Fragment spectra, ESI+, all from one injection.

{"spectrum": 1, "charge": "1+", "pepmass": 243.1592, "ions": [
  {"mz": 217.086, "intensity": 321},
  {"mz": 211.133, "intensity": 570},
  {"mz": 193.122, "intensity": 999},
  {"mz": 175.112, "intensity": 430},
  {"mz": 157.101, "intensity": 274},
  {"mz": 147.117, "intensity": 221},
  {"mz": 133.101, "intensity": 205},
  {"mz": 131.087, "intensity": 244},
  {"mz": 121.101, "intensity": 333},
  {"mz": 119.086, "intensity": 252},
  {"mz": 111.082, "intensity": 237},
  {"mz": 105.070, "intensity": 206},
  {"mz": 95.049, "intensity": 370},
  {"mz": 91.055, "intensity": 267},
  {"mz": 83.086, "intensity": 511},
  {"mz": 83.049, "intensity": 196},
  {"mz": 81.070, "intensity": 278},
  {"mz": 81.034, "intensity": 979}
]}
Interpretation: Ion C13H23O4+, likely [M+H]+ of C13H22O4; structure open. (p = 0.95). Retention time: 3.6 min.
Annotated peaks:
81.034 C5H5O+
81.070 C6H9+
83.049 C5H7O+
83.086 C6H11+
91.055 C7H7+
95.049 C6H7O+
105.070 C8H9+
119.086 C9H11+
121.101 C9H13+
133.101 C10H13+
147.117 C11H15+
157.101 C12H13+
175.112 C12H15O+
193.122 C12H17O2+
211.133 C12H19O3+

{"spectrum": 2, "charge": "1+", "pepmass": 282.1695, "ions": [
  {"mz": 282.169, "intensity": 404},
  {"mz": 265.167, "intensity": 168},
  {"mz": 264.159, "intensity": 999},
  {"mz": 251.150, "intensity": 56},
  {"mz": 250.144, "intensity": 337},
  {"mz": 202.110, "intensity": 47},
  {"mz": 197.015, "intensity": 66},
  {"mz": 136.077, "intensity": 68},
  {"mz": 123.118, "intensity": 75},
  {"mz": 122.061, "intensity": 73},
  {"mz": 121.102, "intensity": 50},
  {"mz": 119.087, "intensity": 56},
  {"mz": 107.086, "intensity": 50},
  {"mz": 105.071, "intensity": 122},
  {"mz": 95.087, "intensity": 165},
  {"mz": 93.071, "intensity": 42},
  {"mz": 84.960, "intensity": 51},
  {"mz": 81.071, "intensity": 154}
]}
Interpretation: The ion is C15H24NO4+. (p = 0.94). Retention time: 3.7 min.
Annotated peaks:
81.071 C6H9+
93.071 C7H9+
95.087 C7H11+
105.071 C8H9+
107.086 C8H11+
121.102 C9H13+
122.061 C7H8NO+
123.118 C9H15+
136.077 C8H10NO+
250.144 C14H20NO3+
264.159 C15H22NO3+
265.167 C15H23NO3+•
282.169 C15H24NO4+ (precursor)

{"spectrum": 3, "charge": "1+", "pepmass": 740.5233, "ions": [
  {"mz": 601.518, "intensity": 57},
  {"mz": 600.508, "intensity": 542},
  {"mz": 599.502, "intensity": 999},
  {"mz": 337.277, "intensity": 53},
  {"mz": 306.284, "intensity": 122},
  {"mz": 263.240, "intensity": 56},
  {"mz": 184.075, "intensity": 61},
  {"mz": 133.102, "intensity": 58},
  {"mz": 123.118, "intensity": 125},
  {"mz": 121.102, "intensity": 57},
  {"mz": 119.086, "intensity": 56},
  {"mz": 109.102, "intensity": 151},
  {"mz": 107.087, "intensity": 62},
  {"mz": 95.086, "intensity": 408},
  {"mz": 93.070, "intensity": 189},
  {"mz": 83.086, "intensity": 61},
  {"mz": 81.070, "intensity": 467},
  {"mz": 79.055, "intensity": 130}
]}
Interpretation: The ion is C41H75NO8P+. Likely class: Glycerophospholipids. (p = 1.00). Retention time: 3.7 min.
Annotated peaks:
79.055 C6H7+
81.070 C6H9+
83.086 C6H11+
93.070 C7H9+
95.086 C7H11+
107.087 C8H11+
109.102 C8H13+
119.086 C9H11+
121.102 C9H13+
133.102 C10H13+
184.075 C12H10NO+
599.502 C39H67O4+
600.508 C35H71NO4P+
601.518 C39H69O4+

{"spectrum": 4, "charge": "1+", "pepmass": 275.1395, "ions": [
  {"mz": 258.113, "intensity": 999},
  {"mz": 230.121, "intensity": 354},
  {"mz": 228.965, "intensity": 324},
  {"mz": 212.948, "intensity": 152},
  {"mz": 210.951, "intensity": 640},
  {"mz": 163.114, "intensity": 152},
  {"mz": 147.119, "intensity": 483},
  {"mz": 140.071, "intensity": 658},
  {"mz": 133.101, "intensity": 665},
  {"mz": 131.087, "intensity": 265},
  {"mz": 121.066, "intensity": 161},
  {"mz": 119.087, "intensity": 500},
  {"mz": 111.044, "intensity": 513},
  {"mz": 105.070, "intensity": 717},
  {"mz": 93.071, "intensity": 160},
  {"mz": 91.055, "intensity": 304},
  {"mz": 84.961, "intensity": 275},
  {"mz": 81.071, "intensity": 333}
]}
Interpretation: The ion is C15H19N2O3+. (p = 0.98). Retention time: 3.7 min.
Annotated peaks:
81.071 C6H9+
91.055 C7H7+
93.071 C7H9+
105.070 C8H9+
111.044 C6H7O2+
121.066 C8H9O+
133.101 C10H13+
140.071 C7H10NO2+
258.113 C15H16NO3+

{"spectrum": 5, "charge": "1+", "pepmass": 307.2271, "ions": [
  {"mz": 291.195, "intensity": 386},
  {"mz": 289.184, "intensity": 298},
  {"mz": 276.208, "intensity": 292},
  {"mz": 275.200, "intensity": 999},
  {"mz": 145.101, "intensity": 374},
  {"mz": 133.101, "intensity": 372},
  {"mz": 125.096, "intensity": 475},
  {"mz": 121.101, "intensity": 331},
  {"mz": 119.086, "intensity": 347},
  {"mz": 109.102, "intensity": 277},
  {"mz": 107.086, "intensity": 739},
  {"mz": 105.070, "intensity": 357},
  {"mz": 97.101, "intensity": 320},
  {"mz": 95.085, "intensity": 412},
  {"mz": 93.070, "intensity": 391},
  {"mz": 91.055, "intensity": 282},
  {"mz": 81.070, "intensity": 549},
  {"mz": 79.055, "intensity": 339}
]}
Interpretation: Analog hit: FA 18:3;O2 | [M+H-H2O]+ | delta +14.0157 | +CH2. (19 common, 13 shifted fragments) That gives C19H31O3+. Treat the relationship as a lead only. Retention time: 3.7 min.
Annotated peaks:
79.055 C6H7+
81.070 C6H9+
91.055 C7H7+
93.070 C7H9+
95.085 C7H11+
97.101 C7H13+
105.070 C8H9+
107.086 C8H11+
109.102 C8H13+
119.086 C9H11+
121.101 C9H13+
125.096 C8H13O+
133.101 C10H13+
145.101 C11H13+
275.200 C18H27O2+

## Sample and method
Sample origin: Zea mays
Instrument: Q-Exactive
Preparation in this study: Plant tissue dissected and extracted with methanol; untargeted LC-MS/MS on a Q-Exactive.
Treatment: untreated control
Material: corn plant tissue
Extract: methanol
Project: Corn-Bacillus Interaction V
